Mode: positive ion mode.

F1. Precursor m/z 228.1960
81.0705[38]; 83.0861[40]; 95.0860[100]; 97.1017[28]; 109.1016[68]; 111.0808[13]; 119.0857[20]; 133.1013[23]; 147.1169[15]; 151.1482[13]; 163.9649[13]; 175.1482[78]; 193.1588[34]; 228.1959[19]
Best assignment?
The ion is C13H26NO2+. Confidence 1.00. Retention 612 s.
Annotated peaks: 228.1959: C13H26NO2+ (precursor) | 193.1588: C13H21O+ loss of H2O + NH3 | 175.1482: C13H19+ loss of 2 H2O + NH3 | 151.1482: C11H19+ loss of C2H7NO2 | 147.1169: C11H15+ loss of C2H11NO2 | 133.1013: C10H13+ loss of C3H13NO2 | 119.0857: C9H11+ loss of C4H15NO2 | 111.0808: C7H11O+ loss of C6H15NO | 109.1016: C8H13+ loss of C5H13NO2 | 97.1017: C7H13+ loss of C6H13NO2 | 95.0860: C7H11+ loss of C6H15NO2 | 83.0861: C6H11+ loss of C7H15NO2 | 81.0705: C6H9+ loss of C7H17NO2

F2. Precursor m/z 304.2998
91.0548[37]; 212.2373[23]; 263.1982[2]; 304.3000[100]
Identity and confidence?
Benzododecinium, CCCCCCCCCCCC[N+](C)(C)Cc1ccccc1 or a close isomer (C21H38N, [M]+). Class: Benzene and substituted derivatives. Confidence 0.97. Retention 620 s.
Structure candidates for C21H38N [M]+, most likely first: Benzododecinium, CCCCCCCCCCCC[N+](C)(C)Cc1ccccc1 (0.97) | other (0.03)
Annotated peaks: 304.3000: C21H38N+ (precursor) | 212.2373: C14H30N+ loss of C7H8 | 91.0548: C7H7+

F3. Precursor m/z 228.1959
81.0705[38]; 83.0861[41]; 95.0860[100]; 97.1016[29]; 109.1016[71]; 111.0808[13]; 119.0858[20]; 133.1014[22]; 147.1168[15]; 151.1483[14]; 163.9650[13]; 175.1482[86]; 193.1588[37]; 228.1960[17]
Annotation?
The ion is C13H26NO2+. Confidence 1.00. Retention 622 s.
Annotated peaks: 228.1960: C13H26NO2+ (precursor) | 193.1588: C13H21O+ loss of H2O + NH3 | 175.1482: C13H19+ loss of 2 H2O + NH3 | 151.1483: C11H19+ loss of C2H7NO2 | 147.1168: C11H15+ loss of C2H11NO2 | 133.1014: C10H13+ loss of C3H13NO2 | 119.0858: C9H11+ loss of C4H15NO2 | 111.0808: C7H11O+ loss of C6H15NO | 109.1016: C8H13+ loss of C5H13NO2 | 97.1016: C7H13+ loss of C6H13NO2 | 95.0860: C7H11+ loss of C6H15NO2 | 83.0861: C6H11+ loss of C7H15NO2 | 81.0705: C6H9+ loss of C7H17NO2

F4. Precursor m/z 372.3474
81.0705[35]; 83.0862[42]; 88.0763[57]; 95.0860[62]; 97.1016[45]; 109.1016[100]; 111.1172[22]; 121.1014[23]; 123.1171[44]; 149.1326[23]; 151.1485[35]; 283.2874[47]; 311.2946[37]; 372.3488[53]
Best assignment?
The ion is C22H46NO3+. Class: Fatty Acyls. Confidence 1.00. Retention 625 s.
Annotated peaks: 372.3488: C22H46NO3+ (precursor) | 311.2946: C20H39O2+ loss of C2H7NO | 151.1485: C11H19+ | 149.1326: C11H17+ | 123.1171: C9H15+ | 121.1014: C9H13+ | 111.1172: C8H15+ | 109.1016: C8H13+ | 97.1016: C7H13+ | 95.0860: C7H11+ | 83.0862: C6H11+ | 81.0705: C6H9+

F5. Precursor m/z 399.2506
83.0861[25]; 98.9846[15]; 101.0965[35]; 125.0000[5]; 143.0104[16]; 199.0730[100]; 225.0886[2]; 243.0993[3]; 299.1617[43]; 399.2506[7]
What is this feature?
Neutral formula C18H39O7P ([M+H]+); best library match Tri(butoxyethyl)phosphate, SMILES CCCCOCCOP(=O)(OCCOCCCC)OCCOCCCC. Regioisomers cannot be ruled out by MS2. Retention 626 s.
Annotated peaks: 399.2506: C18H40O7P+ (precursor) | 299.1617: C12H28O6P+ loss of C6H12O | 243.0993: C8H20O6P+ loss of C10H20O | 225.0886: C8H18O5P+ loss of C10H22O2 | 199.0730: C6H16O5P+ | 143.0104: C2H8O5P+ | 125.0000: C2H6O4P+ | 101.0965: C6H13O+ | 98.9846: H4O4P+ | 83.0861: C6H11+

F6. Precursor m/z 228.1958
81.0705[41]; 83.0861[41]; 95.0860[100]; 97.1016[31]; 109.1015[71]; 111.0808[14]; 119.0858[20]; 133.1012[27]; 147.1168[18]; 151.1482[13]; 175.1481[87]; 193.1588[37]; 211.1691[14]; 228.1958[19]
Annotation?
The ion is C13H26NO2+. Confidence 1.00. Retention 629 s.
Annotated peaks: 228.1958: C13H26NO2+ (precursor) | 211.1691: C13H23O2+ loss of NH3 | 193.1588: C13H21O+ loss of H2O + NH3 | 175.1481: C13H19+ loss of 2 H2O + NH3 | 151.1482: C11H19+ loss of C2H7NO2 | 147.1168: C11H15+ loss of C2H11NO2 | 133.1012: C10H13+ loss of C3H13NO2 | 119.0858: C9H11+ loss of C4H15NO2 | 111.0808: C7H11O+ loss of C6H15NO | 109.1015: C8H13+ loss of C5H13NO2 | 97.1016: C7H13+ loss of C6H13NO2 | 95.0860: C7H11+ loss of C6H15NO2 | 83.0861: C6H11+ loss of C7H15NO2 | 81.0705: C6H9+ loss of C7H17NO2

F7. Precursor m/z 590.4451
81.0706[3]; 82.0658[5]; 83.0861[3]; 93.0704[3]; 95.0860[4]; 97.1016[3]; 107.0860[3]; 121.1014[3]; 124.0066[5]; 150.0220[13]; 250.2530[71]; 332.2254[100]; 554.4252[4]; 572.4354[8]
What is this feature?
Ion C32H64NO6S+, likely [M+H]+ of C32H63NO6S; structure open. Confidence 0.87. Retention 632 s.
Structure candidates, most likely first: CC(C)CCCCCCCCCC=CC(O)C(CS(=O)(=O)O)NC(=O)C(O)CCCCCCCCCCC(C)C as [M+H]+ (0.44) | CCCCCCCCCCCCC=CC(O)C(CS(=O)(=O)O)NC(=O)C(O)CCCCCCCCCCCCC as [M+H]+ (0.10) | RIF-1, CC(C)CCCCCCCCCCC(O)C(=O)NC(CS(=O)(=O)O)C(O)CC(O)CCCCCCCCCC(C)C as [M+H-H2O]+ (0.03) | other (0.43)
Annotated peaks: 572.4354: C32H62NO5S+ loss of H2O | 332.2254: C17H34NO3S+ | 250.2530: C17H32N+ | 150.0220: C4H8NO3S+ | 124.0066: C2H6NO3S+ | 82.0658: C5H8N+

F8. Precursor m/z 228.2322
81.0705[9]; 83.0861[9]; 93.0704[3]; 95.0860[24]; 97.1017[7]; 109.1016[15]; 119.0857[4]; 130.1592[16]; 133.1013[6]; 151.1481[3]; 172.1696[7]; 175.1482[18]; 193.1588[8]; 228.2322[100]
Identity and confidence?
Ion C14H30NO+, likely [M+H]+ of C14H29NO; structure open. Confidence 0.93. Retention 634 s.
Structure candidates for C14H29NO [M+H]+, most likely first: 2-aminotetradec-3-en-1-ol, CCCCCCCCCCC=CC(N)CO (0.27) | other (0.73)
Annotated peaks: 228.2322: C14H30NO+ (precursor) | 172.1696: C10H22NO+ loss of C4H8 | 151.1481: C11H19+ loss of C3H11NO | 130.1592: C8H20N+ loss of C6H10O | 109.1016: C8H13+ loss of C6H17NO | 97.1017: C7H13+ loss of C7H17NO | 95.0860: C7H11+ loss of C7H19NO | 93.0704: C7H9+ loss of C7H21NO | 83.0861: C6H11+ loss of C8H19NO | 81.0705: C6H9+ loss of C8H21NO

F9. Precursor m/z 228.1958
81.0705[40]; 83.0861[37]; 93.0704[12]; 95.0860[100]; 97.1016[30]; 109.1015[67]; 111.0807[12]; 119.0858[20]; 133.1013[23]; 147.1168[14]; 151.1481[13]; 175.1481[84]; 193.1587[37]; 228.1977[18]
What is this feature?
The ion is C13H26NO2+. Confidence 1.00. Retention 636 s.
Annotated peaks: 228.1977: C13H26NO2+ (precursor) | 193.1587: C13H21O+ loss of H2O + NH3 | 175.1481: C13H19+ loss of 2 H2O + NH3 | 151.1481: C11H19+ loss of C2H7NO2 | 147.1168: C11H15+ loss of C2H11NO2 | 133.1013: C10H13+ loss of C3H13NO2 | 119.0858: C9H11+ loss of C4H15NO2 | 111.0807: C7H11O+ loss of C6H15NO | 109.1015: C8H13+ loss of C5H13NO2 | 97.1016: C7H13+ loss of C6H13NO2 | 95.0860: C7H11+ loss of C6H15NO2 | 93.0704: C7H9+ loss of C6H17NO2 | 83.0861: C6H11+ loss of C7H15NO2 | 81.0705: C6H9+ loss of C7H17NO2

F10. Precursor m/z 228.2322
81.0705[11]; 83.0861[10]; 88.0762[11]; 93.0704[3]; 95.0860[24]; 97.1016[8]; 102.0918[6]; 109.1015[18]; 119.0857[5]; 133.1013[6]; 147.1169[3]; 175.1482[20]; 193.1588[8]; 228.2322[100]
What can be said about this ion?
Ion C14H30NO+, likely [M+H]+ of C14H29NO; structure open. Confidence 0.93. Retention 643 s.
Structure candidates for C14H29NO [M+H]+, most likely first: 2-aminotetradec-3-en-1-ol, CCCCCCCCCCC=CC(N)CO (0.27) | other (0.73)
Annotated peaks: 228.2322: C14H30NO+ (precursor) | 109.1015: C8H13+ loss of C6H17NO | 102.0918: C5H12NO+ loss of C9H18 | 97.1016: C7H13+ loss of C7H17NO | 95.0860: C7H11+ loss of C7H19NO | 93.0704: C7H9+ loss of C7H21NO | 88.0762: C4H10NO+ loss of C10H20 | 83.0861: C6H11+ loss of C8H19NO | 81.0705: C6H9+ loss of C8H21NO

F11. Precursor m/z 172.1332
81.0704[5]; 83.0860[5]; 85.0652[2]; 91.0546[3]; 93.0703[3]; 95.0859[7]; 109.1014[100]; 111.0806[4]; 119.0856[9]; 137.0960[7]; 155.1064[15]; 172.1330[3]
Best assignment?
Ion C9H18NO2+, likely [M+NH4]+ of C9H14O2; structure open. Confidence 0.83. Retention 646 s.
Annotated peaks: 172.1330: C9H18NO2+ (precursor) | 155.1064: C9H15O2+ loss of NH3 | 137.0960: C9H13O+ loss of H2O + NH3 | 119.0856: C9H11+ loss of 2 H2O + NH3 | 109.1014: C8H13+ loss of CH5NO2 | 95.0859: C7H11+ loss of C2H7NO2 | 83.0860: C6H11+ loss of C3H7NO2 | 81.0704: C6H9+ loss of C3H9NO2

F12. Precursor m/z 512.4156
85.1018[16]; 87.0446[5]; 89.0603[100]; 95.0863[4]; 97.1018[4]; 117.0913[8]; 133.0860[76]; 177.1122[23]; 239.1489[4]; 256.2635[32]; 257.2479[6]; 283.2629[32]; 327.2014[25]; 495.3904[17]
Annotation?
The ion is C26H58NO8+. Confidence 0.99. Retention 648 s.
Annotated peaks: 495.3904: C26H55O8+ loss of NH3 | 327.2014: C14H31O8+ loss of C12H27N | 257.2479: C16H33O2+ | 256.2635: C16H34NO+ | 177.1122: C8H17O4+ | 133.0860: C6H13O3+ | 117.0913: C6H13O2+ | 95.0863: C7H11+ | 89.0603: C4H9O2+ | 87.0446: C4H7O2+ | 85.1018: C6H13+

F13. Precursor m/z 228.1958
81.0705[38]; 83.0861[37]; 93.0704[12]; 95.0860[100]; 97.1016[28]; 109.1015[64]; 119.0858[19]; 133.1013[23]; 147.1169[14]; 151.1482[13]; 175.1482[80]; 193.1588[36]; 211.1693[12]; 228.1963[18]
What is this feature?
The ion is C13H26NO2+. Confidence 1.00. Retention 652 s.
Annotated peaks: 228.1963: C13H26NO2+ (precursor) | 211.1693: C13H23O2+ loss of NH3 | 193.1588: C13H21O+ loss of H2O + NH3 | 175.1482: C13H19+ loss of 2 H2O + NH3 | 151.1482: C11H19+ loss of C2H7NO2 | 147.1169: C11H15+ loss of C2H11NO2 | 133.1013: C10H13+ loss of C3H13NO2 | 119.0858: C9H11+ loss of C4H15NO2 | 109.1015: C8H13+ loss of C5H13NO2 | 97.1016: C7H13+ loss of C6H13NO2 | 95.0860: C7H11+ loss of C6H15NO2 | 93.0704: C7H9+ loss of C6H17NO2 | 83.0861: C6H11+ loss of C7H15NO2 | 81.0705: C6H9+ loss of C7H17NO2

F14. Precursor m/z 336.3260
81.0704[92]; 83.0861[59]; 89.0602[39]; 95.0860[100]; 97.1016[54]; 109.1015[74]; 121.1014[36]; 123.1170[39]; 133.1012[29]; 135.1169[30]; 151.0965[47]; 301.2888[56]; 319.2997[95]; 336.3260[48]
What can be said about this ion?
Ion C22H42NO+, likely [M+H]+ of C22H41NO; structure open. Confidence 0.95. Retention 653 s.
Annotated peaks: 336.3260: C22H42NO+ (precursor) | 319.2997: C22H39O+ loss of NH3 | 135.1169: C10H15+ | 133.1012: C10H13+ | 123.1170: C9H15+ | 121.1014: C9H13+ | 109.1015: C8H13+ | 97.1016: C7H13+ | 95.0860: C7H11+ | 83.0861: C6H11+ | 81.0704: C6H9+

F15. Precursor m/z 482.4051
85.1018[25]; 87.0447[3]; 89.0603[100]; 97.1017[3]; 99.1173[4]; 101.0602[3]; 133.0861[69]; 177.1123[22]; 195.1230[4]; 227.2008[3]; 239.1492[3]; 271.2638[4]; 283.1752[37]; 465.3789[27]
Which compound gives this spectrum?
Ion C25H56NO7+, likely [M+NH4]+ of C25H52O7; structure open. Class: Organooxygen compounds. Confidence 0.99. Retention 658 s.
Structure candidates for C25H52O7 [M+NH4]+, most likely first: CCCCCCCCCCCCCOCCOCCOCCOCCOCCOCCO (0.30) | CC(C)CCCCCCCCCCOCCOCCOCCOCCOCCOCCO (0.09) | other (0.61)
Annotated peaks: 465.3789: C25H53O7+ loss of NH3 | 283.1752: C12H27O7+ loss of C13H29N | 195.1230: C8H19O5+ | 85.1018: C6H13+

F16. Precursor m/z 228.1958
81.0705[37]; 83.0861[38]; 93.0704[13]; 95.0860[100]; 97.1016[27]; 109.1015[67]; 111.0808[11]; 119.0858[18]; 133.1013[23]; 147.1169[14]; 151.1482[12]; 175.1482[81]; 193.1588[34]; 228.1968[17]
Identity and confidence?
The ion is C13H26NO2+. Class: Fatty Acyls. Confidence 1.00. Retention 660 s.
Annotated peaks: 228.1968: C13H26NO2+ (precursor) | 193.1588: C13H21O+ loss of H2O + NH3 | 175.1482: C13H19+ loss of 2 H2O + NH3 | 151.1482: C11H19+ loss of C2H7NO2 | 147.1169: C11H15+ loss of C2H11NO2 | 133.1013: C10H13+ loss of C3H13NO2 | 119.0858: C9H11+ loss of C4H15NO2 | 111.0808: C7H11O+ loss of C6H15NO | 109.1015: C8H13+ loss of C5H13NO2 | 97.1016: C7H13+ loss of C6H13NO2 | 95.0860: C7H11+ loss of C6H15NO2 | 93.0704: C7H9+ loss of C6H17NO2 | 83.0861: C6H11+ loss of C7H15NO2 | 81.0705: C6H9+ loss of C7H17NO2

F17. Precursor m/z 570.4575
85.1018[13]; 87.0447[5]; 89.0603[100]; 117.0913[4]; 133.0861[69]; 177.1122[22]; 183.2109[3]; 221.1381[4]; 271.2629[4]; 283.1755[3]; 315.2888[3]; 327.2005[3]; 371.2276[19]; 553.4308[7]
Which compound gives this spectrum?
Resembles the [M+NH4]+ spectrum of Polidocanol (CCCCCCCCCCCCOCCOCCOCCOCCOCCOCCOCCOCCOCCO, m/z 600.4681); the precursor differs by -CH2O. (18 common, 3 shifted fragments) That gives C29H60O9 ([M+NH4]+). The scaffold is a hypothesis. Retention 661 s.
Annotated peaks: 371.2276: C16H35O9+ loss of C13H29N | 283.1755: C12H27O7+ | 221.1381: C10H21O5+ | 183.2109: C13H27+ | 177.1122: C8H17O4+ | 133.0861: C6H13O3+ | 117.0913: C6H13O2+ | 89.0603: C4H9O2+ | 87.0447: C4H7O2+ | 85.1018: C6H13+

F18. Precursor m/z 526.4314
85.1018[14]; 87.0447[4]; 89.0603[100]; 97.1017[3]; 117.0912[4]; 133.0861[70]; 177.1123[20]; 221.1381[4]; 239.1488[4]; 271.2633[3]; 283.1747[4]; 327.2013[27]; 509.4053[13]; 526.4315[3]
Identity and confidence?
Ion C27H60NO8+, likely [M+NH4]+ of C27H56O8; structure open. Confidence 0.97. Retention 662 s.
Structure candidates for C27H56O8 [M+NH4]+, most likely first: CCCCCCCCCCCCCOCCOCCOCCOCCOCCOCCOCCO (0.19) | CCCCCCCCCCCC(C)OCCOCCOCCOCCOCCOCCOCCO (in silico) (0.10) | other (0.71)
Annotated peaks: 526.4315: C27H60NO8+ (precursor) | 509.4053: C27H57O8+ loss of NH3 | 327.2013: C14H31O8+ loss of C13H29N | 85.1018: C6H13+

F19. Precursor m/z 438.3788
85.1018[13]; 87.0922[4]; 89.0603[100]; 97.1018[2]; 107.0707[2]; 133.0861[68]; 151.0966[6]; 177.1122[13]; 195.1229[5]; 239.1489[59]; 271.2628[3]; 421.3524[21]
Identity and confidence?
Ion C23H52NO6+, likely [M+NH4]+ of C23H48O6; structure open. Confidence 0.99. Retention 664 s.
Structure candidates for C23H48O6 [M+NH4]+, most likely first: 2-[2-[2-[2-(2-tridecoxyethoxy)ethoxy]ethoxy]ethoxy]ethanol, CCCCCCCCCCCCCOCCOCCOCCOCCOCCO (0.30) | other (0.70)
Annotated peaks: 421.3524: C23H49O6+ loss of NH3 | 239.1489: C10H23O6+ loss of C13H29N | 195.1229: C8H19O5+ | 151.0966: C6H15O4+ | 85.1018: C6H13+

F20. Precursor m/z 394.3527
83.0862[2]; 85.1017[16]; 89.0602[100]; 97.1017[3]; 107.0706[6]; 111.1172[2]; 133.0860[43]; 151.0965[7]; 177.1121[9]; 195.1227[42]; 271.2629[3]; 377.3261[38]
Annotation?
Ion C21H48NO5+, likely [M+NH4]+ of C21H44O5; structure open. Confidence 0.94. Retention 667 s.
Structure candidates for C21H44O5 [M+NH4]+, most likely first: 2-[2-[2-(2-tridecoxyethoxy)ethoxy]ethoxy]ethanol, CCCCCCCCCCCCCOCCOCCOCCOCCO (0.13) | 2-[2-[2-(2-tridecan-7-yloxyethoxy)ethoxy]ethoxy]ethanol, CCCCCCC(CCCCCC)OCCOCCOCCOCCO (0.06) | CCCCCCCCCCCC(C)OCCOCCOCCOCCO (in silico) (0.04) | other (0.77)
Annotated peaks: 377.3261: C21H45O5+ loss of NH3 | 195.1227: C8H19O5+ loss of C13H29N | 151.0965: C6H15O4+ | 107.0706: C4H11O3+ | 85.1017: C6H13+

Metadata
Sample origin: Pseudo-nitzschia cuspidata
Mass spectrometer: Q Exactive
Study design: Non-targeted metabolomics of cell extracts from several Pseudo-nitzschia diatom species, compared with standards of domoic acid related compounds. The design compares species, with one extract per species.
Material: cell extract
Extract: 20% methanol
Method: Q Exactive, positive mode, top5 DDA
Data set: Pseudonitzschia Cell Extracts 191228
Tags: Pseudo-Nitzschia, Metabolomics, GNPS
